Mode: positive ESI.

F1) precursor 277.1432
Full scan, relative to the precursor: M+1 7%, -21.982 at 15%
149.0231 100 C8H5O3+
55.0542 15 C4H7+
277.1423 5 C16H21O4+ (precursor)
Annotation: Composition C16H21O4+; not identified further. (p = 0.96). RT = 1.1 min CE 30.

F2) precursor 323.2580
323.2625 100
123.0799 90 C8H11O+
121.1015 88 C9H13+
109.1008 75 C8H13+
158.0361 73
139.1108 73 C9H15O+
149.1326 71 C11H17+
Annotation: Composition C20H35O3+; not identified further. (p = 0.95). RT = 1.0 min CE 30.

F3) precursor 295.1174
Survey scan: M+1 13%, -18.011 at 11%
149.0231 100 C8H5O3+
133.0646 62 C9H9O+
97.0284 5 C5H5O2+
127.0387 4 C6H7O3+
Annotation: Ion formula probably C15H19O6+. (p = 0.83). RT = 1.1 min CE 30.

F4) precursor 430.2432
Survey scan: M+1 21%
216.1228 100 C10H18NO4+
430.2432 25 C21H36NO8+ (precursor)
123.1166 23 C9H15+
159.0650 8 C7H11O4+
176.0915 6 C7H14NO4+
242.1385 5 C12H20NO4+
115.0387 5 C5H7O3+
Annotation: Composition C21H36NO8+; not identified further. (p = 0.99). RT = 1.1 min CE 30.

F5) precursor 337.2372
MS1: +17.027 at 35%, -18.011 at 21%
123.1170 100 C9H15+
121.1014 77 C9H13+
102.0909 73
123.0806 61 C8H11O+
155.0280 58
Annotation: Composition C20H33O4+; not identified further. (p = 0.90). RT = 1.0 min CE 30.

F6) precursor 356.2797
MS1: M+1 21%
356.2800 100 C20H38NO4+ (precursor)
85.0282 70 C4H5O2+
157.0493 19 C7H9O4+
60.0807 14 C3H10N+
195.1744 12 C13H23O+
177.1635 9 C13H21+
297.2070 7
121.1013 5 C9H13+
144.1024 4 C7H14NO2+
88.1119 4 C5H14N+
216.1240 3
97.0645 3 C6H9O+
95.0855 3 C7H11+
Annotation: Lipid: CAR 13:1 (C20H37NO4, [M+H]+). The chain is known only by its carbons and double bonds. RT = 1.2 min CE 30.

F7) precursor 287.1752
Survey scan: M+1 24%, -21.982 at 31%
287.1752 100 C17H23N2O2+ (precursor)
133.0758 33 C8H9N2+
99.0803 8 C6H11O+
109.1006 4 C8H13+
128.0699 3 C6H10NO2+
Annotation: Composition C17H23N2O2+; not identified further. (p = 0.98). RT = 1.0 min CE 30.

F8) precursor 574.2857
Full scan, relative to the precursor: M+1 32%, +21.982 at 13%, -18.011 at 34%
216.1228 100 C10H18NO4+
360.1651 77 C16H26NO8+
123.1166 46 C9H15+
159.0649 39 C7H11O4+
574.2855 23 C27H44NO12+ (precursor)
81.0698 8 C6H9+
184.0737 6
115.0391 6 C5H7O3+
119.0856 5 C9H11+
84.0808 5 C5H10N+
104.1066 5 C5H14NO+
386.1820 5
225.1123 4 C12H17O4+
Annotation: Ion formula probably C27H44NO12+. (p = 0.78). RT = 1.0 min CE 30.

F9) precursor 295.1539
133.0646 100 C9H9O+
149.0231 49 C8H5O3+
97.0283 10 C5H5O2+
127.0390 9 C6H7O3+
83.0490 4 C5H7O+
123.1169 4 C9H15+
99.0433 4 C5H7O2+
Annotation: Ion formula probably C16H23O5+. (p = 0.62). RT = 1.1 min CE 30.

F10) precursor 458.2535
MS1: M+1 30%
119.0854 100 C9H11+
135.0803 35 C9H11O+
129.0544 5 C6H9O3+
Annotation: Level 4: C26H36NO6+. RT = 1.2 min CE 30.

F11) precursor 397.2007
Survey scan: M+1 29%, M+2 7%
119.0853 100 C9H11+
Annotation: Composition C24H29O5+; not identified further. (p = 0.96). RT = 1.2 min CE 30.
Possible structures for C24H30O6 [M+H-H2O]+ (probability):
Dimethyldibenzylidene sorbitol, Cc1ccc(C2OC3COC(c4ccc(C)c(C)c4)OC3C(C(O)CO)O2)cc1C, p=21%
Cc1ccc(C)c(C2OC3COC(c4cc(C)ccc4C)OC3C(C(O)CO)O2)c1, p=7%
other, p=72%

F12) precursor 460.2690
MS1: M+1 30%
119.0853 100 C9H11+
135.0802 29 C9H11O+
129.0544 4 C6H9O3+
415.2101 4 C24H31O6+
Annotation: Formula only (level 4): ion C26H38NO6+; adduct uncertain. RT = 1.1 min CE 30.

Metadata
Mass spectrometer: Thermo Orbitrap ID-X Tribrid
Method: positive mode lipidomics, C18
Run type: pooled QC
Sample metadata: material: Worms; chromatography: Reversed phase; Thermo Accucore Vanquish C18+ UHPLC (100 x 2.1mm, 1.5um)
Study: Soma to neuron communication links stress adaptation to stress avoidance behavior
